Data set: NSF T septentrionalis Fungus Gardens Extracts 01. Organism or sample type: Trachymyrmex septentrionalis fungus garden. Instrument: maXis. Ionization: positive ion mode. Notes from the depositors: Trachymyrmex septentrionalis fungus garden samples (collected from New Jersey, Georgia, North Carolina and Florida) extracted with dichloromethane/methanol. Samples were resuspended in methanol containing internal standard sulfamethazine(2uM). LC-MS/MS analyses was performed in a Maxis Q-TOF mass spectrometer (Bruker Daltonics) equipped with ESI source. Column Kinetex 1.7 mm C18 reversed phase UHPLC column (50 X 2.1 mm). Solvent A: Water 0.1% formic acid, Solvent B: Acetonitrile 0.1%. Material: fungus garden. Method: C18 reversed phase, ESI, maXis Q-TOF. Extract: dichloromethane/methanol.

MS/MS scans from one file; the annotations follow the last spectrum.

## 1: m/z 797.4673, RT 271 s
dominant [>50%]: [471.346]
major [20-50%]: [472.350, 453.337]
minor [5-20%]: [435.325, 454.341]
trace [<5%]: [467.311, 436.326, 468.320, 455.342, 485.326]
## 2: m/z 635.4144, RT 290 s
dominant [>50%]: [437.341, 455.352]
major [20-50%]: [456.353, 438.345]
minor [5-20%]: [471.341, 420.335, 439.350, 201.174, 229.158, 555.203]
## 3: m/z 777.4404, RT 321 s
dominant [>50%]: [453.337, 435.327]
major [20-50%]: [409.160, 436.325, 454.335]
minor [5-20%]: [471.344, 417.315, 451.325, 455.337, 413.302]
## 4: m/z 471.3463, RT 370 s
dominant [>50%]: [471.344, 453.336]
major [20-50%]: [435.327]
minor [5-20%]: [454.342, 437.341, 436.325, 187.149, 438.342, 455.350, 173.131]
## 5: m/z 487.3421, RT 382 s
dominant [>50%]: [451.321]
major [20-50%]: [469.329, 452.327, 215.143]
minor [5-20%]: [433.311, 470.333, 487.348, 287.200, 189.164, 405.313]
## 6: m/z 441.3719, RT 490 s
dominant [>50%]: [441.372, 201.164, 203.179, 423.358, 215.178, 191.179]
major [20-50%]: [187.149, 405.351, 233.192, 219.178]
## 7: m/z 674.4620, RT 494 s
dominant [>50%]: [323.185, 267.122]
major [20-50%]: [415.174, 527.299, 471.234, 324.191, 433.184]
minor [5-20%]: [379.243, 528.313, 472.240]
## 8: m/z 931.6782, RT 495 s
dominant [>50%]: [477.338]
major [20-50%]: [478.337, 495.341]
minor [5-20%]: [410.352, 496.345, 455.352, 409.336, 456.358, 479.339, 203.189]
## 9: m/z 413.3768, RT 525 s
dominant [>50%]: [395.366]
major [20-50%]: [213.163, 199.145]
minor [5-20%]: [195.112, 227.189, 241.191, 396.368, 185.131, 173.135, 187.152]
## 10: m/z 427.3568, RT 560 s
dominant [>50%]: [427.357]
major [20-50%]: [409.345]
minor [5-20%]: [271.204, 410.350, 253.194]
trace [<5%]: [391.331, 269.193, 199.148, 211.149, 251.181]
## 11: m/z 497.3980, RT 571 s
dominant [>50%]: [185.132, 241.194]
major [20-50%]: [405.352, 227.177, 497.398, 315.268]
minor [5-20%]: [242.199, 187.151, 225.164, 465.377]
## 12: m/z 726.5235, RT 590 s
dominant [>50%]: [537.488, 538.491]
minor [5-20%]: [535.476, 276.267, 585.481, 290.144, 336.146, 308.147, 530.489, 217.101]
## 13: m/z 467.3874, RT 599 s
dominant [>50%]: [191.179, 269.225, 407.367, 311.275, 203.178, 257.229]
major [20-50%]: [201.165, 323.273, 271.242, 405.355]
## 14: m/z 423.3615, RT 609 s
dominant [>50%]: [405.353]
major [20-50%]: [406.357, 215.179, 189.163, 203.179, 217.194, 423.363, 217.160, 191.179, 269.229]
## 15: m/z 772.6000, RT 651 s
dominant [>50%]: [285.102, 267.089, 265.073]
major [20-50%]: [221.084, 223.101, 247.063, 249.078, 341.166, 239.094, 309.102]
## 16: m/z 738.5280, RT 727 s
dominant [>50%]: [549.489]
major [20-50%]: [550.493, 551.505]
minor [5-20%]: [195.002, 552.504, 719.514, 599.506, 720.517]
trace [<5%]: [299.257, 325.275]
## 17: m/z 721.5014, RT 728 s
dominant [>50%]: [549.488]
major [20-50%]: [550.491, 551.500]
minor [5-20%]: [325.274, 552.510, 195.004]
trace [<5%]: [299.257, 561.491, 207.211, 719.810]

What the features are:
1 (797.4673): Likely formula C42H68O14 ([M+H]+, ion C42H69O14+).
Peaks: 471.346: C30H47O4+ | 453.337: C30H45O3+ | 435.325: C30H43O2+
2 (635.4144): The ion is C36H59O9+. (p = 0.99).
Peaks: 455.352: C30H47O3+ (C6H12O6 lost) | 437.341: C30H45O2+ (C6H14O7 lost) | 229.158: C16H21O+
3 (777.4404): The ion is C42H65O13+. (p = 0.99).
Peaks: 453.337: C30H45O3+ | 451.325: C23H47O8+ | 435.327: C30H43O2+ | 417.315: C30H41O+ | 409.160: C31H21O+
4 (471.3463): The ion is C30H47O4+.
Peaks: 471.344: precursor | 453.336: C30H45O3+ (H2O lost) | 435.327: C30H43O2+ (2 H2O lost)
5 (487.3421): The ion is C30H47O5+. (p = 1.00).
Chance of each structure for C30H46O5 [M+H]+: Cimigenol-3-one, CC1CC2OC3(OC2C(C)(C)O)C1C1(C)CCC24CC25CCC(=O)C(C)(C)C5CCC4C1(C)C3O: 14% | CC1CC2OC3(OC2C(C)(C)O)C1C1(C)CCC24CC25CCC(O)C(C)(C)C5CC=C4C1(C)C3O: 6% | Resinacein D, CC(=CCCC(C)C1CCC2(C)C3=C(C(O)CC12C)C1(C)CCC(O)C(C)(C)C1CC3=O)C(=O)O: 3% | none of these: 77%
Peaks: 469.329: C30H45O4+ (H2O lost) | 452.327: C30H44O3+• | 451.321: C30H43O3+ (2 H2O lost) | 433.311: C30H41O2+ (3 H2O lost) | 405.313: C29H41O+ (CH6O4 lost) | 287.200: C19H27O2+ | 215.143: C15H19O+ | 189.164: C14H21+
6 (441.3719): The ion is C30H49O2+.
Peaks: 441.372: precursor | 405.351: C30H45+ (2 H2O lost) | 215.178: C16H23+ | 203.179: C15H23+ | 201.164: C15H21+ | 191.179: C14H23+ | 187.149: C14H19+
7 (674.4620): The ion is C39H64NO8+. Another ion of the same compound would help confirm this.
Peaks: 433.184: C23H29O8+ | 323.185: C18H27O5+ | 267.122: C14H19O5+
8 (931.6782): The ion is C60H92NaO6+. Another ion of the same compound would help confirm this.
Peaks: 477.338: C32H45O3+ | 455.352: C30H47O3+
9 (413.3768): The ion is C29H49O+. (p = 0.97).
Chance of each structure for C29H48O [M+H]+: 4,4-dimethyl-8,14-cholestadien-3beta-ol, CC(C)CCCC(C)C1CC=C2C3=C(CCC21C)C1(C)CCC(O)C(C)(C)C1CC3: 9% | CC(C)CCCC(C)C1CCC2(C)C3=CCC4C(C)C(O)CCC4(C)C3=CCC12C: 7% | CC(C)CCCC(C)C1CCC2C3=CC=C4C(C)(C)C(O)CCC4(C)C3CCC21C: 4% | none of these: 80%
Peaks: 395.366: C29H47+ (H2O lost) | 213.163: C16H21+
10 (427.3568): The ion is C29H47O2+. (p = 0.98).
Peaks: 427.357: precursor | 409.345: C29H45O+ (H2O lost) | 253.194: C19H25+ (C10H22O2 lost) | 211.149: C16H19+ | 199.148: C15H19+
11 (497.3980): The ion is C33H53O3+.
Peaks: 497.398: precursor | 405.352: C30H45+ (C3H8O3 lost) | 315.268: C22H35O+ (C11H18O2 lost) | 241.194: C18H25+ | 225.164: C17H21+ | 185.132: C14H17+
12 (726.5235): [M+NH4]+ of PG 31:0, C37H73O10P (rule-based lipid annotation). Sum composition; the individual chains are not resolved.
Peaks: 537.488: C34H65O4+ (C3H12NO6P lost) | 276.267: C19H34N+ | 217.101: C17H13+
13 (467.3874): The ion is C32H51O2+. (p = 0.91).
Chance of each structure: C=C(C)C1CCC=C2CCC3(C)C(CCC4C5(C)CCC(OC(C)=O)C(C)(C)C5CCC43C)C21 as [M+H]+: 10% | Phlegmanol C, CC(=O)OC1CCC2(C)C3CCC4C(=CCC5C(C)(C)C(O)CCC45C)CC3(C)CCC2C1(C)C as [M+H-H2O]+: 3% | none of these: 87%
Peaks: 407.367: C30H47+ (C2H4O2 lost) | 323.273: C24H35+ (C8H16O2 lost) | 311.275: C23H35+ (C9H16O2 lost) | 271.242: C20H31+ (C12H20O2 lost) | 269.225: C20H29+ (C12H22O2 lost) | 203.178: C15H23+ | 191.179: C14H23+
14 (423.3615): The ion is C30H47O+.
Peaks: 423.363: precursor | 405.353: C30H45+ (H2O lost) | 217.194: C16H25+ | 215.179: C16H23+ | 203.179: C15H23+ | 191.179: C14H23+ | 189.163: C14H21+
15 (772.6000): No annotation.
16 (738.5280): The ion is C38H77NO10P+. (p = 0.97).
Peaks: 720.517: C38H75NO9P+ (H2O lost) | 551.505: C35H67O4+ (C3H10NO6P lost) | 549.489: C35H65O4+ (C3H12NO6P lost) | 299.257: C18H35O3+
17 (721.5014): Likely formula C38H73O10P ([M+H]+, ion C38H74O10P+). (p = 0.96).
Peaks: 551.500: C35H67O4+ (C3H7O6P lost) | 549.488: C35H65O4+ (C3H9O6P lost) | 325.274: C20H37O3+ | 299.257: C18H35O3+
